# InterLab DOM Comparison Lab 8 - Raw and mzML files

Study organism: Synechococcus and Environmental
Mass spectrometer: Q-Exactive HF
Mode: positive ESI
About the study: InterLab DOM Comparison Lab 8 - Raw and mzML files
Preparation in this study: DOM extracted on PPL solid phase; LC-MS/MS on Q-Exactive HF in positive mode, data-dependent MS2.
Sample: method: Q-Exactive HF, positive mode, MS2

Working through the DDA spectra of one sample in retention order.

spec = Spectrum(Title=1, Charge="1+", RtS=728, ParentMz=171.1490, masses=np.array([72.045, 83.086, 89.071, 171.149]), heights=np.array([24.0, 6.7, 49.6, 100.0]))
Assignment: C9H19N2O+; most likely C9H18N2O as [M+H]+. No structure assigned.
Peak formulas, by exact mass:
- 171.149 C9H19N2O+ (precursor)
- 89.071 C3H9N2O+ loss of C6H10
- 83.086 C6H11+ loss of C3H8N2O
- 72.045 C3H6NO+ loss of C6H13N
Possible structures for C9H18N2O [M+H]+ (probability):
- 3-Cyclohexyl-1,1-dimethylurea, CN(C)C(=O)NC1CCCCC1: 0.28
- none of these: 0.72

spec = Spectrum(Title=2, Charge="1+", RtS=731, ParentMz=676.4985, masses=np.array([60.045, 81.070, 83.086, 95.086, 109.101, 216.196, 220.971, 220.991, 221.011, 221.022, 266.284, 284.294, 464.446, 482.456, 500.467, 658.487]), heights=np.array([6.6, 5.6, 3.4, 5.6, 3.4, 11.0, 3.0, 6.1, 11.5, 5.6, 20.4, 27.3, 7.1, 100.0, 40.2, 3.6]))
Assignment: C36H70NO10+; most likely C36H69NO10 as [M+H]+. No structure assigned.
Peak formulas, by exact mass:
- 500.467 C30H62NO4+
- 482.456 C30H60NO3+
- 464.446 C30H58NO2+
- 284.294 C18H38NO+
- 266.284 C18H36N+
- 216.196 C12H26NO2+
- 95.086 C7H11+
- 81.070 C6H9+
- 60.045 C2H6NO+
Possible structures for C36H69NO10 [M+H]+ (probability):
- CCCCCCCCCCCCCCCC(O)C(COC1OC(C(=O)O)C(O)C(O)C1O)NC(=O)C(O)CCCCCCCCCC (in silico): 0.19
- none of these: 0.81

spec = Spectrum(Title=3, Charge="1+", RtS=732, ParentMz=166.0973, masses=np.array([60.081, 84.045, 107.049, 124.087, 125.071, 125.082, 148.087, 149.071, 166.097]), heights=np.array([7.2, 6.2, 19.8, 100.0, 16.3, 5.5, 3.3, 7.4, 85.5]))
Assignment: C8H12N3O+; most likely C8H11N3O as [M+H]+. No structure assigned.
Peak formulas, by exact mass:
- 166.097 C8H12N3O+ (precursor)
- 149.071 C8H9N2O+ loss of NH3
- 125.071 C6H9N2O+ loss of C2H3N
- 124.087 C6H10N3+ loss of C2H2O
- 107.049 C7H7O+ loss of CH5N3
- 84.045 C4H6NO+ loss of C4H6N2
Possible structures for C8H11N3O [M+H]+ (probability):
- N-(2,5-dimethylpyrimidin-4-yl)acetamide, CC(=O)Nc1nc(C)ncc1C (in silico): 0.09
- CC(=O)Nc1cnc(C)nc1C (in silico): 0.04
- CC(=O)Nc1nc(C)cnc1C (in silico): 0.04
- none of these: 0.83

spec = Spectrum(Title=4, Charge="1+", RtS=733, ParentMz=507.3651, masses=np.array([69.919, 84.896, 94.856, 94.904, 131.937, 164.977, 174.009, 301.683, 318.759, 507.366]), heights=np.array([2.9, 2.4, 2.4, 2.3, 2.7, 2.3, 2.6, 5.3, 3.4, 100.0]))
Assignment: Unknown.

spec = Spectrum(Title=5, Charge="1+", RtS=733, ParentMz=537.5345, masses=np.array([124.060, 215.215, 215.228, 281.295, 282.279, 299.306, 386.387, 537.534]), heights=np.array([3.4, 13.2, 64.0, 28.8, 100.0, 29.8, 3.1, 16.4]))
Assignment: C34H69N2O2+; most likely C34H68N2O2 as [M+H]+. No structure assigned.
Peak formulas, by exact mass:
- 537.534 C34H69N2O2+ (precursor)
- 299.306 C18H39N2O+
- 282.279 C18H36NO+
- 281.295 C18H37N2+
Possible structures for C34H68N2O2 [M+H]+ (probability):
- N-[2-(hexadecanoylamino)ethyl]hexadecanamide, CCCCCCCCCCCCCCCC(=O)NCCNC(=O)CCCCCCCCCCCCCCC: 0.41
- none of these: 0.59

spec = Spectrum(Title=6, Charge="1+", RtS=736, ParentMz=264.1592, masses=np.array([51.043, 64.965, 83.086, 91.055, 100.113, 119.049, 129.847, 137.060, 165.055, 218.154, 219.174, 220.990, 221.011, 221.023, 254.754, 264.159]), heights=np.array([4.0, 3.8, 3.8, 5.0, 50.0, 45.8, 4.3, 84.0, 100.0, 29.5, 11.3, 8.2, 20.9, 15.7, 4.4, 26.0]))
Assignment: C15H22NO3+; most likely C15H21NO3 as [M+H]+. No structure assigned.
Peak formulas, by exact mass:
- 264.159 C15H22NO3+ (precursor)
- 218.154 C14H20NO+ loss of CH2O2
- 165.055 C9H9O3+ loss of C6H13N
- 137.060 C8H9O2+
- 119.049 C8H7O+
- 100.113 C6H14N+
- 91.055 C7H7+
Possible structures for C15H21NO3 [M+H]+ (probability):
- 2-(cyclohexylamino)-2-(4-hydroxyphenyl)propanoic acid, CC(NC1CCCCC1)(C(=O)O)c1ccc(O)cc1: 0.21
- none of these: 0.79

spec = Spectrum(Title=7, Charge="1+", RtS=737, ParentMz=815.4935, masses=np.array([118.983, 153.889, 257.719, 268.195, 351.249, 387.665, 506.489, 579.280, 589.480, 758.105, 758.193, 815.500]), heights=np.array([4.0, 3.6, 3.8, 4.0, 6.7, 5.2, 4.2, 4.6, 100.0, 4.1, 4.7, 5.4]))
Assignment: Unassigned.

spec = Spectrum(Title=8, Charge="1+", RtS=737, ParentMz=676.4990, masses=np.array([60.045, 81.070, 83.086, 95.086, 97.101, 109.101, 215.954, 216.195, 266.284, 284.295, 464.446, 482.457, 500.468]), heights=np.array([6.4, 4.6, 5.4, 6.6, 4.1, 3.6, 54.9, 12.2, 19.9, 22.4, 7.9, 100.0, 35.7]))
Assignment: C36H70NO10+; most likely C36H69NO10 as [M+H]+. No structure assigned.
Peak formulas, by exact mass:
- 500.468 C30H62NO4+
- 482.457 C30H60NO3+
- 464.446 C30H58NO2+
- 284.295 C18H38NO+
- 266.284 C18H36N+
- 216.195 C12H26NO2+
- 97.101 C7H13+
- 95.086 C7H11+
- 83.086 C6H11+
- 81.070 C6H9+
- 60.045 C2H6NO+
Possible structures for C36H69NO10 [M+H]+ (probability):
- CCCCCCCCCCCCCCCC(O)C(COC1OC(C(=O)O)C(O)C(O)C1O)NC(=O)C(O)CCCCCCCCCC (in silico): 0.19
- none of these: 0.81

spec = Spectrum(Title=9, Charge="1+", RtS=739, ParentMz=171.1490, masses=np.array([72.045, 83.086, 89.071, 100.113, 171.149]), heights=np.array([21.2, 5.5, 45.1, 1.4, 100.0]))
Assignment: C9H19N2O+; most likely C9H18N2O as [M+H]+. No structure assigned.
Peak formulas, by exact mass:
- 171.149 C9H19N2O+ (precursor)
- 89.071 C3H9N2O+ loss of C6H10
- 83.086 C6H11+ loss of C3H8N2O
- 72.045 C3H6NO+ loss of C6H13N
Possible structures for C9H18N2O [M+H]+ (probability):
- 3-Cyclohexyl-1,1-dimethylurea, CN(C)C(=O)NC1CCCCC1: 0.28
- none of these: 0.72

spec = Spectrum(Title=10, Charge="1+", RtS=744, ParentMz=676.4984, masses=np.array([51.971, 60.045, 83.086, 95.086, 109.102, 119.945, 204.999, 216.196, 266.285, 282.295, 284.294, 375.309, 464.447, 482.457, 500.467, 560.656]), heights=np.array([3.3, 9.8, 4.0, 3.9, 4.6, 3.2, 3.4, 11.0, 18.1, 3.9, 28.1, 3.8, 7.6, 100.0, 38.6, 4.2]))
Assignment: C36H70NO10+; most likely C36H69NO10 as [M+H]+. No structure assigned.
Peak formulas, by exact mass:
- 500.467 C30H62NO4+
- 482.457 C30H60NO3+
- 464.447 C30H58NO2+
- 266.285 C18H36N+
- 216.196 C12H26NO2+
- 109.102 C8H13+
- 83.086 C6H11+
- 60.045 C2H6NO+
Possible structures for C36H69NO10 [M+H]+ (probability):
- CCCCCCCCCCCCCCCC(O)C(COC1OC(C(=O)O)C(O)C(O)C1O)NC(=O)C(O)CCCCCCCCCC (in silico): 0.19
- none of these: 0.81

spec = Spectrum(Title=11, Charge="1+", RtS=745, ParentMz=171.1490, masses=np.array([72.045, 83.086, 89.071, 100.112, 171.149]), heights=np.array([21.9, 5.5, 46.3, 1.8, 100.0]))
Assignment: C9H19N2O+; most likely C9H18N2O as [M+H]+. No structure assigned.
Peak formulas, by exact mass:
- 171.149 C9H19N2O+ (precursor)
- 89.071 C3H9N2O+ loss of C6H10
- 83.086 C6H11+ loss of C3H8N2O
- 72.045 C3H6NO+ loss of C6H13N
Possible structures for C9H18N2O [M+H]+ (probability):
- 3-Cyclohexyl-1,1-dimethylurea, CN(C)C(=O)NC1CCCCC1: 0.28
- none of these: 0.72

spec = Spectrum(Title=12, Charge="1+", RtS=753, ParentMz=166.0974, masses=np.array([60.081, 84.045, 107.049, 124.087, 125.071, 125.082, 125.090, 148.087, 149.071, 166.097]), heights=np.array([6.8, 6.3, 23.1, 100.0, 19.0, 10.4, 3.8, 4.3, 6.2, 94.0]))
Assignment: C8H12N3O+; most likely C8H11N3O as [M+H]+. No structure assigned.
Peak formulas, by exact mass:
- 166.097 C8H12N3O+ (precursor)
- 149.071 C8H9N2O+ loss of NH3
- 148.087 C8H10N3+ loss of H2O
- 125.071 C6H9N2O+ loss of C2H3N
- 124.087 C6H10N3+ loss of C2H2O
- 107.049 C7H7O+ loss of CH5N3
- 84.045 C4H6NO+ loss of C4H6N2
Possible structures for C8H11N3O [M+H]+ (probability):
- N-(2,5-dimethylpyrimidin-4-yl)acetamide, CC(=O)Nc1nc(C)ncc1C (in silico): 0.09
- CC(=O)Nc1cnc(C)nc1C (in silico): 0.04
- CC(=O)Nc1nc(C)cnc1C (in silico): 0.04
- none of these: 0.83

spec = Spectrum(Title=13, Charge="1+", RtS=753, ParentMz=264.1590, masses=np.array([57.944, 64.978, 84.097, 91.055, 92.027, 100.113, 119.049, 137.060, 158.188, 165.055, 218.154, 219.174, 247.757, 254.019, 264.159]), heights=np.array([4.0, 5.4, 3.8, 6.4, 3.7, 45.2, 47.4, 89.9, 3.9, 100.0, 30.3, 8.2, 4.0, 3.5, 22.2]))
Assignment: C15H22NO3+; most likely C15H21NO3 as [M+H]+. No structure assigned.
Peak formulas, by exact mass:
- 264.159 C15H22NO3+ (precursor)
- 218.154 C14H20NO+ loss of CH2O2
- 165.055 C9H9O3+ loss of C6H13N
- 137.060 C8H9O2+
- 119.049 C8H7O+
- 100.113 C6H14N+
- 91.055 C7H7+
Possible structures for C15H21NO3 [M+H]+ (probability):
- 2-(cyclohexylamino)-2-(4-hydroxyphenyl)propanoic acid, CC(NC1CCCCC1)(C(=O)O)c1ccc(O)cc1: 0.21
- none of these: 0.79

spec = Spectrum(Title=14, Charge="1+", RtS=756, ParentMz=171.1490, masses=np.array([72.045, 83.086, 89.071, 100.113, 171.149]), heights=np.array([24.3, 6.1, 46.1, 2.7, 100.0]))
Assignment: C9H19N2O+; most likely C9H18N2O as [M+H]+. No structure assigned.
Peak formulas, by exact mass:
- 171.149 C9H19N2O+ (precursor)
- 100.113 C6H14N+ loss of C3H5NO
- 89.071 C3H9N2O+ loss of C6H10
- 83.086 C6H11+ loss of C3H8N2O
- 72.045 C3H6NO+ loss of C6H13N
Possible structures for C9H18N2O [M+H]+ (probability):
- 3-Cyclohexyl-1,1-dimethylurea, CN(C)C(=O)NC1CCCCC1: 0.28
- none of these: 0.72

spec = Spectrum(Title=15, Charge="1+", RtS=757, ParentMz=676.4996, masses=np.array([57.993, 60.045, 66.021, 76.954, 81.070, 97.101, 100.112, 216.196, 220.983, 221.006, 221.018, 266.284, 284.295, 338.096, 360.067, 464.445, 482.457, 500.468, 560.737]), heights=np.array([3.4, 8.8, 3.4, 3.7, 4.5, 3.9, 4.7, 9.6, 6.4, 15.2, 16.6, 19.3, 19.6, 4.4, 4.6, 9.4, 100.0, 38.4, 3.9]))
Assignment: C36H70NO10+; most likely C36H69NO10 as [M+H]+. No structure assigned.
Peak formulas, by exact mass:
- 500.468 C30H62NO4+
- 482.457 C30H60NO3+
- 284.295 C18H38NO+
- 266.284 C18H36N+
- 216.196 C12H26NO2+
- 100.112 C6H14N+
- 81.070 C6H9+
- 60.045 C2H6NO+
Possible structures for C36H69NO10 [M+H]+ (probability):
- CCCCCCCCCCCCCCCC(O)C(COC1OC(C(=O)O)C(O)C(O)C1O)NC(=O)C(O)CCCCCCCCCC (in silico): 0.19
- none of these: 0.81

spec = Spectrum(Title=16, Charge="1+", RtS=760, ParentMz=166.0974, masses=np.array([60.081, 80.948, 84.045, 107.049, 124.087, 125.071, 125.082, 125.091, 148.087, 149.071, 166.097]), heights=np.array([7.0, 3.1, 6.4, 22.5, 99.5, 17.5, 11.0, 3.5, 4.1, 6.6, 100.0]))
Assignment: C8H12N3O+; most likely C8H11N3O as [M+H]+. No structure assigned.
Peak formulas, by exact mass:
- 166.097 C8H12N3O+ (precursor)
- 149.071 C8H9N2O+ loss of NH3
- 148.087 C8H10N3+ loss of H2O
- 125.071 C6H9N2O+ loss of C2H3N
- 124.087 C6H10N3+ loss of C2H2O
- 107.049 C7H7O+ loss of CH5N3
- 84.045 C4H6NO+ loss of C4H6N2
Possible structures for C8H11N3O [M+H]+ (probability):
- N-(2,5-dimethylpyrimidin-4-yl)acetamide, CC(=O)Nc1nc(C)ncc1C (in silico): 0.09
- CC(=O)Nc1cnc(C)nc1C (in silico): 0.04
- CC(=O)Nc1nc(C)cnc1C (in silico): 0.04
- none of these: 0.83

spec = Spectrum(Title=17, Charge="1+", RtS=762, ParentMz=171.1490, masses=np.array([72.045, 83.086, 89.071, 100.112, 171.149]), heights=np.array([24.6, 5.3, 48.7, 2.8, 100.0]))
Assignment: C9H19N2O+; most likely C9H18N2O as [M+H]+. No structure assigned.
Peak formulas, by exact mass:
- 171.149 C9H19N2O+ (precursor)
- 100.112 C6H14N+ loss of C3H5NO
- 89.071 C3H9N2O+ loss of C6H10
- 83.086 C6H11+ loss of C3H8N2O
- 72.045 C3H6NO+ loss of C6H13N
Possible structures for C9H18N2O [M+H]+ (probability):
- 3-Cyclohexyl-1,1-dimethylurea, CN(C)C(=O)NC1CCCCC1: 0.28
- none of these: 0.72

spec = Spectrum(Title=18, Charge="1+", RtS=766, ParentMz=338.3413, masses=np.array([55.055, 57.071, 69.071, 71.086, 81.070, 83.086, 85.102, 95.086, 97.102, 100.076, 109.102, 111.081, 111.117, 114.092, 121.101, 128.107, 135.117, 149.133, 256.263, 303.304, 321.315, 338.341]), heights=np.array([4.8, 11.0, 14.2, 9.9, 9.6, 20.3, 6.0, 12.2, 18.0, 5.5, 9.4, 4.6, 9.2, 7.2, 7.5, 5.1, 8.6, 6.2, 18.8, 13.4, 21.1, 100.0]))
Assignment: [M+H]+ of FA 22:1 amide, C22H43NO.
Peak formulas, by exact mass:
- 338.341 C22H44NO+ (precursor)
- 321.315 C22H41O+ loss of NH3
- 303.304 C22H39+ loss of H2O + NH3
- 256.263 C16H34NO+ loss of C6H10
- 149.133 C11H17+
- 135.117 C10H15+
- 128.107 C7H14NO+
- 121.101 C9H13+
- 114.092 C6H12NO+
- 111.117 C8H15+
- 111.081 C7H11O+
- 109.102 C8H13+
- 100.076 C5H10NO+
- 97.102 C7H13+
- 95.086 C7H11+
- 85.102 C6H13+
- 83.086 C6H11+
- 81.070 C6H9+
- 71.086 C5H11+
- 69.071 C5H9+
- 57.071 C4H9+
- 55.055 C4H7+

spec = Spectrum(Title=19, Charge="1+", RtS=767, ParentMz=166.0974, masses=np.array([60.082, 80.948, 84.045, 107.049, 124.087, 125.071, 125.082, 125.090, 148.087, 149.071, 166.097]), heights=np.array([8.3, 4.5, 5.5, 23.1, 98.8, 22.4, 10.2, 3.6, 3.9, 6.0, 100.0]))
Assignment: C8H12N3O+; most likely C8H11N3O as [M+H]+. No structure assigned.
Peak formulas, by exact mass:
- 166.097 C8H12N3O+ (precursor)
- 149.071 C8H9N2O+ loss of NH3
- 125.071 C6H9N2O+ loss of C2H3N
- 124.087 C6H10N3+ loss of C2H2O
- 107.049 C7H7O+ loss of CH5N3
- 84.045 C4H6NO+ loss of C4H6N2
Possible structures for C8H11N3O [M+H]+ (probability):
- N-(2,5-dimethylpyrimidin-4-yl)acetamide, CC(=O)Nc1nc(C)ncc1C (in silico): 0.09
- CC(=O)Nc1cnc(C)nc1C (in silico): 0.04
- CC(=O)Nc1nc(C)cnc1C (in silico): 0.04
- none of these: 0.83

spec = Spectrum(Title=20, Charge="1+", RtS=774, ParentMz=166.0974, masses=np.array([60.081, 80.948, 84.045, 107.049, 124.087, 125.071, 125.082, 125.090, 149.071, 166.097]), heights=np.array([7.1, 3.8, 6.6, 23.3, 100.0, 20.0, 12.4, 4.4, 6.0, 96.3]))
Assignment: C8H12N3O+; most likely C8H11N3O as [M+H]+. No structure assigned.
Peak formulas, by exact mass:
- 166.097 C8H12N3O+ (precursor)
- 149.071 C8H9N2O+ loss of NH3
- 125.071 C6H9N2O+ loss of C2H3N
- 124.087 C6H10N3+ loss of C2H2O
- 107.049 C7H7O+ loss of CH5N3
- 84.045 C4H6NO+ loss of C4H6N2
Possible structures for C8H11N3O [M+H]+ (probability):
- N-(2,5-dimethylpyrimidin-4-yl)acetamide, CC(=O)Nc1nc(C)ncc1C (in silico): 0.09
- CC(=O)Nc1cnc(C)nc1C (in silico): 0.04
- CC(=O)Nc1nc(C)cnc1C (in silico): 0.04
- none of these: 0.83

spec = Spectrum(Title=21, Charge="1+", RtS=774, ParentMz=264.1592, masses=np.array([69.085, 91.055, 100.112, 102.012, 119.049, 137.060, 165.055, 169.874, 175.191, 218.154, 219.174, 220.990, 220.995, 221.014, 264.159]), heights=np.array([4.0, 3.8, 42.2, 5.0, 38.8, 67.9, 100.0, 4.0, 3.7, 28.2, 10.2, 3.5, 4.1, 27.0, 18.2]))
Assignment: C15H22NO3+; most likely C15H21NO3 as [M+H]+. No structure assigned.
Peak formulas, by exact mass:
- 264.159 C15H22NO3+ (precursor)
- 218.154 C14H20NO+ loss of CH2O2
- 165.055 C9H9O3+ loss of C6H13N
- 137.060 C8H9O2+
- 119.049 C8H7O+
- 100.112 C6H14N+
Possible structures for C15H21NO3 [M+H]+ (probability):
- 2-(cyclohexylamino)-2-(4-hydroxyphenyl)propanoic acid, CC(NC1CCCCC1)(C(=O)O)c1ccc(O)cc1: 0.21
- none of these: 0.79

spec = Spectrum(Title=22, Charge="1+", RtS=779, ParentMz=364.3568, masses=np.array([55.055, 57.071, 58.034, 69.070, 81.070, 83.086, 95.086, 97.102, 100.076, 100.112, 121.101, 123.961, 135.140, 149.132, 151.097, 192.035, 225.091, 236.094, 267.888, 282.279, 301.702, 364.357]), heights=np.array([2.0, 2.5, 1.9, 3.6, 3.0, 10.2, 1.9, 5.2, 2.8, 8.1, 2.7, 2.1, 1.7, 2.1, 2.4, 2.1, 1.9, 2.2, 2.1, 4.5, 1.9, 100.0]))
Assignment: Ion formula C24H46NO+; adduct and structure open.
Peak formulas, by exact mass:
- 364.357 C24H46NO+ (precursor)
- 282.279 C18H36NO+ loss of C6H10
- 149.132 C11H17+
- 121.101 C9H13+
- 100.112 C6H14N+
- 100.076 C5H10NO+
- 97.102 C7H13+
- 95.086 C7H11+
- 83.086 C6H11+
- 81.070 C6H9+
- 69.070 C5H9+
- 57.071 C4H9+
- 55.055 C4H7+

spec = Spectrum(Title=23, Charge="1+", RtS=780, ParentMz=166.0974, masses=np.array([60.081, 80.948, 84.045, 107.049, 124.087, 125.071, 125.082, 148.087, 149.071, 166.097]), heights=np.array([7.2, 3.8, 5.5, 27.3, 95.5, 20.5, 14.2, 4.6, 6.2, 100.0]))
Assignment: C8H12N3O+; most likely C8H11N3O as [M+H]+. No structure assigned.
Peak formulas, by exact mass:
- 166.097 C8H12N3O+ (precursor)
- 149.071 C8H9N2O+ loss of NH3
- 148.087 C8H10N3+ loss of H2O
- 125.071 C6H9N2O+ loss of C2H3N
- 124.087 C6H10N3+ loss of C2H2O
- 107.049 C7H7O+ loss of CH5N3
- 84.045 C4H6NO+ loss of C4H6N2
Possible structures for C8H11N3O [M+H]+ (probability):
- N-(2,5-dimethylpyrimidin-4-yl)acetamide, CC(=O)Nc1nc(C)ncc1C (in silico): 0.09
- CC(=O)Nc1cnc(C)nc1C (in silico): 0.04
- CC(=O)Nc1nc(C)cnc1C (in silico): 0.04
- none of these: 0.83

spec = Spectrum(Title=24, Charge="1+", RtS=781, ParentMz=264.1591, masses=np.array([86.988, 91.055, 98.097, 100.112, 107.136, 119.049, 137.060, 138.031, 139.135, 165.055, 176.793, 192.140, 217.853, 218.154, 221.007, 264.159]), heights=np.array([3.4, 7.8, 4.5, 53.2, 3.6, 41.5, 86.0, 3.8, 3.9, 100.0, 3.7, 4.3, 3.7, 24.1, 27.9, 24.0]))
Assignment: C15H22NO3+; most likely C15H21NO3 as [M+H]+. No structure assigned. Class: Carboxylic acids and derivatives.
Peak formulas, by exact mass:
- 264.159 C15H22NO3+ (precursor)
- 218.154 C14H20NO+ loss of CH2O2
- 165.055 C9H9O3+ loss of C6H13N
- 137.060 C8H9O2+
- 119.049 C8H7O+
- 100.112 C6H14N+
- 98.097 C6H12N+
- 91.055 C7H7+
Possible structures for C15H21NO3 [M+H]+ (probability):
- 2-(cyclohexylamino)-2-(4-hydroxyphenyl)propanoic acid, CC(NC1CCCCC1)(C(=O)O)c1ccc(O)cc1: 0.21
- none of these: 0.79

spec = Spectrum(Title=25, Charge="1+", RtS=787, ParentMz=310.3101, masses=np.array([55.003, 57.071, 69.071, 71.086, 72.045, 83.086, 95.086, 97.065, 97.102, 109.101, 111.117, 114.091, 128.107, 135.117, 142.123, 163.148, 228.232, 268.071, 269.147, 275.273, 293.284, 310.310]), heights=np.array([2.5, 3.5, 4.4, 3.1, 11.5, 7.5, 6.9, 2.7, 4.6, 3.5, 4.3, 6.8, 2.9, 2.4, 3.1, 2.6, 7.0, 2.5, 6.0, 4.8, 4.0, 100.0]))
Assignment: Ion formula C20H40NO+; adduct and structure open. Possibly formed in the source.
Peak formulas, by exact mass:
- 310.310 C20H40NO+ (precursor)
- 293.284 C20H37O+ loss of NH3
- 228.232 C14H30NO+ loss of C6H10
- 163.148 C12H19+
- 142.123 C8H16NO+
- 135.117 C10H15+
- 128.107 C7H14NO+
- 114.091 C6H12NO+
- 111.117 C8H15+
- 109.101 C8H13+
- 97.102 C7H13+
- 97.065 C6H9O+
- 95.086 C7H11+
- 83.086 C6H11+
- 72.045 C3H6NO+
- 71.086 C5H11+
- 69.071 C5H9+
- 57.071 C4H9+
